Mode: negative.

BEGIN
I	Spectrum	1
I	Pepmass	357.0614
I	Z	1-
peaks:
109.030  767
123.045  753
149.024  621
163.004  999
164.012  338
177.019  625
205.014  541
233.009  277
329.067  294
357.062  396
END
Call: The ion is C18H13O8-. (p = 1.00). tR 5.3 min. Collision energy 60.
Peak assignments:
- m/z 109.030 C6H5O2-
- m/z 123.045 C7H7O2-
- m/z 149.024 C8H5O3-
- m/z 177.019 C9H5O4- loss of C9H8O4
- m/z 329.067 C17H13O7- loss of CO
- m/z 357.062 C18H13O8- precursor

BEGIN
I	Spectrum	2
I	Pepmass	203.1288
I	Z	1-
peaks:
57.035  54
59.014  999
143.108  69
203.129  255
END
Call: C10H19O4-; most likely C10H20O4 as [M-H]-. No structure assigned. (p = 0.98). tR 5.3 min. Collision energy 60.
Peak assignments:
- m/z 57.035 C3H5O- loss of C7H14O3
- m/z 59.014 C2H3O2- loss of C8H16O2
- m/z 143.108 C8H15O2- loss of C2H4O2
- m/z 203.129 C10H19O4- precursor
Chance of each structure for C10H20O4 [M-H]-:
- CCC(O)CCCCC(O)CC(=O)O (in silico) (0.14)
- 3,7-dihydroxy-3,7-dimethyloctanoic acid, CC(C)(O)CCCC(C)(O)CC(=O)O (0.09)
- 3,9-dihydroxydecanoic acid, CC(O)CCCCCC(O)CC(=O)O (0.08)
- none of these (0.69)

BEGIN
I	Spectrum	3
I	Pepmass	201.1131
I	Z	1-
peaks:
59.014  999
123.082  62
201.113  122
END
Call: The ion is C10H17O4-. (p = 1.00). tR 5.3 min. Collision energy 60.
Peak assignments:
- m/z 59.014 C2H3O2- loss of C8H14O2
- m/z 123.082 C8H11O- loss of C2H6O3
- m/z 201.113 C10H17O4- precursor

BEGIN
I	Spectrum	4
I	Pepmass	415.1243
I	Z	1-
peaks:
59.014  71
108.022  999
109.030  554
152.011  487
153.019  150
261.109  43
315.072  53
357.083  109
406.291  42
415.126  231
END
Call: C18H23O11-; most likely C18H24O11 as [M-H]-. No structure assigned. (p = 0.98). tR 5.4 min. Collision energy 60.
Peak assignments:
- m/z 59.014 C2H3O2-
- m/z 108.022 C6H4O2-•
- m/z 109.030 C6H5O2-
- m/z 152.011 C7H4O4-•
- m/z 153.019 C7H5O4-
- m/z 315.072 C13H15O9- loss of C5H8O2
- m/z 357.083 C15H17O10- loss of C3H6O
- m/z 415.126 C18H23O11- precursor

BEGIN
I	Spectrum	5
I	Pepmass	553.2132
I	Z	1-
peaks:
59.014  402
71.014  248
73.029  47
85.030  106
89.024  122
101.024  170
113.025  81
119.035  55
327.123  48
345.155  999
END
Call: The ion is C23H37O15-. (p = 1.00). tR 5.2 min. Collision energy 60.
Peak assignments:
- m/z 59.014 C2H3O2-
- m/z 71.014 C3H3O2-
- m/z 73.029 C3H5O2-
- m/z 85.030 C4H5O2-
- m/z 89.024 C3H5O3-
- m/z 101.024 C4H5O3-
- m/z 113.025 C5H5O3-
- m/z 119.035 C4H7O4-
- m/z 345.155 C16H25O8-

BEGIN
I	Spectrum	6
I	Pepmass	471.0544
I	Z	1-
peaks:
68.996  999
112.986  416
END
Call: The ion is C20H14F3O10-. Another ion of the same compound would help confirm this. (p = 0.97). tR 5.3 min. Collision energy 60.
Peak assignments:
- m/z 68.996 CF3-
- m/z 112.986 C2F3O2-

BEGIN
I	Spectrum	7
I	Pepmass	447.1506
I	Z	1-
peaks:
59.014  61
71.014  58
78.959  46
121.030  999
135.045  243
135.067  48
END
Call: The ion is C19H27O12-. Class: Fatty Acyls. (p = 0.99). tR 5.3 min. Collision energy 60.
Peak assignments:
- m/z 59.014 C2H3O2-
- m/z 71.014 C3H3O2-
- m/z 121.030 C7H5O2-
- m/z 135.045 C8H7O2-
- m/z 135.067 C5H11O4-

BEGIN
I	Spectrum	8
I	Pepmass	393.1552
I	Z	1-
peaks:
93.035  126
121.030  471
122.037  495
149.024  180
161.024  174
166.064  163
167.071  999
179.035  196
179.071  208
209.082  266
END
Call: The ion is C20H25O8-. (p = 0.96). tR 5.3 min. Collision energy 60.
Peak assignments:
- m/z 93.035 C6H5O-
- m/z 121.030 C7H5O2-
- m/z 122.037 C7H6O2-•
- m/z 149.024 C8H5O3-
- m/z 161.024 C9H5O3-
- m/z 166.064 C9H10O3-•
- m/z 167.071 C9H11O3-
- m/z 179.035 C9H7O4-
- m/z 179.071 C10H11O3-
- m/z 209.082 C11H13O4- loss of C9H12O4

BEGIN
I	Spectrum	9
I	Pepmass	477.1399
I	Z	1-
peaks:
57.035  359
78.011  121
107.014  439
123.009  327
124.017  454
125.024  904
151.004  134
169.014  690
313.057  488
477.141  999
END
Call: The ion is C23H25O11-. (p = 1.00). tR 5.4 min. Collision energy 60.
Peak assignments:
- m/z 57.035 C3H5O-
- m/z 124.017 C6H4O3-•
- m/z 125.024 C6H5O3-
- m/z 169.014 C7H5O5-
- m/z 313.057 C13H13O9- loss of C10H12O2
- m/z 477.141 C23H25O11- precursor

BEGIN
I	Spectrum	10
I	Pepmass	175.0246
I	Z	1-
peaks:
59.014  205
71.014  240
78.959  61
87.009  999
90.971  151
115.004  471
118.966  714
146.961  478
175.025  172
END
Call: The ion is C6H7O6-. (p = 1.00). tR 5.3 min. Collision energy 60.
Peak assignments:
- m/z 59.014 C2H3O2- loss of C4H4O4
- m/z 71.014 C3H3O2- loss of C3H4O4
- m/z 87.009 C3H3O3- loss of C3H4O3
- m/z 115.004 C4H3O4- loss of C2H4O2
- m/z 175.025 C6H7O6- precursor

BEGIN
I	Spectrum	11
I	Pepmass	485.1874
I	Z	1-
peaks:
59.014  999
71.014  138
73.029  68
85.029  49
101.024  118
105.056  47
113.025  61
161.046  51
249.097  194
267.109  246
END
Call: Tentative composition C19H33O14-. (p = 0.89). tR 5.3 min. Collision energy 60.
Peak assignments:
- m/z 59.014 C2H3O2-
- m/z 71.014 C3H3O2-
- m/z 73.029 C3H5O2-
- m/z 85.029 C4H5O2-
- m/z 101.024 C4H5O3-
- m/z 105.056 C4H9O3-
- m/z 113.025 C5H5O3-
- m/z 161.046 C6H9O5-
- m/z 249.097 C10H17O7-
- m/z 267.109 C10H19O8-

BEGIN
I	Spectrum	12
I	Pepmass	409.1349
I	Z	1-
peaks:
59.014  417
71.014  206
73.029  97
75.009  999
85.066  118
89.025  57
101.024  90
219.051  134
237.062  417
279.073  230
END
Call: The ion is C16H25O12-. (p = 0.94). tR 5.3 min. Collision energy 60.
Peak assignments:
- m/z 59.014 C2H3O2-
- m/z 71.014 C3H3O2-
- m/z 73.029 C3H5O2-
- m/z 75.009 C2H3O3-
- m/z 85.066 C5H9O-
- m/z 89.025 C3H5O3-
- m/z 101.024 C4H5O3-
- m/z 219.051 C8H11O7- loss of C8H14O5
- m/z 237.062 C8H13O8- loss of C8H12O4
- m/z 279.073 C10H15O9- loss of C6H10O3

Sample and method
Organism or sample type: Quercus ilex
Mass spectrometer: Thermo Q Exactive Orbitrap
Study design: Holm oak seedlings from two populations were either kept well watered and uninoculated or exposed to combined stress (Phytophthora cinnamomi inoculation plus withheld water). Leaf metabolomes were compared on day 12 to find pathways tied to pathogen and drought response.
Run details: time: day 12; treatment: control (watered, not inoculated); material: leaf; method: negative mode; chromatography: Reversed phase; ACQUITY UPLC BEH C18 (100 x 2.1mm,1.7um)
Project: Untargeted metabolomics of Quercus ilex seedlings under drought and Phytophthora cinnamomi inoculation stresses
